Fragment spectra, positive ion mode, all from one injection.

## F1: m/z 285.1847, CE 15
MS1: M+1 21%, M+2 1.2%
105.071 441 C8H9+
117.070 281 C9H9+
119.086 245 C9H11+
128.063 352
129.070 381 C10H9+
131.086 417 C10H11+
141.070 479 C11H9+
142.078 372
143.086 520 C11H11+
145.100 279
153.071 278 C12H9+
155.086 680 C12H11+
157.102 389 C12H13+
167.087 257 C13H11+
168.093 235
169.101 758 C13H13+
183.117 999 C14H15+
195.117 241 C15H15+ (loss of C4H10O2)
197.132 327 C15H17+ (loss of C4H8O2)
211.148 346 C16H19+ (loss of C3H6O2)
239.179 778 C18H23+ (loss of CH2O2)
285.184 433 C19H25O2+ precursor
What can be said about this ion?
Ion formula C19H25O2+; adduct and structure open. Estimated probability 1.00. RT 2.8 min.

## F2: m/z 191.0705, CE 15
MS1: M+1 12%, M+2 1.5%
102.046 283
103.054 101 C8H7+ (loss of C3H4O3)
105.033 519 C7H5O+ (loss of C4H6O2)
115.056 109
117.035 196 C8H5O+ (loss of C3H6O2)
118.040 107
118.043 253
119.049 579 C8H7O+ (loss of C3H4O2)
120.051 142
120.058 191
121.078 68
130.043 71
131.049 69 C9H7O+ (loss of C2H4O2)
132.058 603
133.028 407 C8H5O2+ (loss of C3H6O)
133.064 223
135.093 83
147.044 192 C9H7O2+ (loss of C2H4O)
148.053 999
163.075 665 C10H11O2+ (loss of CO)
164.079 149
191.072 171 C11H11O3+ precursor
Identity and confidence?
Ion formula C11H11O3+; adduct and structure open. Estimated probability 1.00. RT 3.2 min.

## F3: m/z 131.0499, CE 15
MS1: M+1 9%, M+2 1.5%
102.047 115
103.055 999 C8H7+ (loss of CO)
103.080 61
131.048 58 C9H7O+ precursor
131.053 20
What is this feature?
Ion formula C9H7O+; adduct and structure open. Estimated probability 0.99. RT 3.8 min.
Chance of each structure for C9H8O2 [M+H-H2O]+: Cinnamic acid, O=C(O)C=Cc1ccccc1, p=20%; not listed, p=80%

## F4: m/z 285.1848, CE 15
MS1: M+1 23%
107.087 392 C8H11+
115.053 487
117.069 564 C9H9+
127.053 371
128.064 798
131.085 808 C10H11+
132.904 464
141.071 763 C11H9+
143.085 679 C11H11+
145.102 671 C11H13+
153.071 385 C12H9+
157.101 820 C12H13+
159.119 414
181.099 614
183.118 599 C14H15+
185.024 842
199.150 999 C15H19+ (loss of C4H6O2)
208.117 599
213.153 464
239.179 392 C18H23+ (loss of CH2O2)
267.174 371 C19H23O+ (loss of H2O)
285.186 654 C19H25O2+ precursor
Best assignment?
Ion formula C19H25O2+; adduct and structure open. Estimated probability 0.99. RT 4.3 min.

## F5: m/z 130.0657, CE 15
101.905 9
102.045 25
103.055 269 C8H7+ (loss of HCN)
104.058 58
126.924 12
128.049 149
130.066 999 C9H8N+ precursor
Annotation?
Ion formula C9H8N+; adduct and structure open. Estimated probability 1.00. RT 4.3 min.

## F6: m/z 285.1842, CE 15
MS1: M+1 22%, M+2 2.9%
105.070 397 C8H9+
115.056 243 C9H7+
117.070 288 C9H9+
128.061 275
129.070 434 C10H9+
131.086 482 C10H11+
141.071 425 C11H9+
142.078 374
143.085 440 C11H11+
145.101 553 C11H13+
153.070 268 C12H9+
154.081 214
155.087 611 C12H11+
157.102 442 C12H13+
168.093 218
169.100 576 C13H13+
181.101 234 C14H13+
183.117 999 C14H15+
197.132 518 C15H17+ (loss of C4H8O2)
211.145 194
239.179 852 C18H23+ (loss of CH2O2)
285.185 355 C19H25O2+ precursor
Which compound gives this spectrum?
Ion formula C19H25O2+; adduct and structure open. Estimated probability 1.00. RT 4.7 min.

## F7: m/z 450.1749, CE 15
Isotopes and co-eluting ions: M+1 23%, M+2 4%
105.070 34
115.054 142 C9H7+
119.050 33
123.044 87 C7H7O2+
133.066 65 C9H9O+
143.050 41 C10H7O+
147.044 103 C9H7O2+
152.107 69 C9H14NO+
161.060 141 C10H9O2+
171.044 74 C11H7O2+
189.055 836 C11H9O3+
190.058 112
274.144 999 C16H20NO3+
275.147 230
276.148 24
450.176 229 C22H28NO9+ precursor
Annotation?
C22H28NO9+; most likely C22H27NO9 as [M+H]+. No structure assigned. Estimated probability 0.99. RT 5.0 min.
Chance of each structure for C22H27NO9 [M+H]+: O=C(O)C1OC(Oc2cc(C=CC=CC(=O)N3CCCCC3)ccc2O)C(O)C(O)C1O, p=17%; O=C(O)C1OC(Oc2ccc(C=CC=CC(=O)N3CCCCC3)cc2O)C(O)C(O)C1O (in silico), p=6%; not listed, p=77%

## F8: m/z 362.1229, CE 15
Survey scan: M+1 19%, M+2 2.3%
108.045 44 C6H6NO+
109.053 168
185.083 23
186.092 999 C12H12NO+
187.095 158
Which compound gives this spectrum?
C18H20NO7+; most likely C18H19NO7 as [M+H]+. No structure assigned. Likely class: Organooxygen compounds. Estimated probability 0.98. RT 5.7 min.
Chance of each structure for C18H19NO7 [M+H]+: O=C(O)C1OC(Oc2ccc(Nc3ccccc3)cc2)C(O)C(O)C1O (in silico), p=19%; not listed, p=81%

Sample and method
Instrument: Waters SYNAPT G2-S
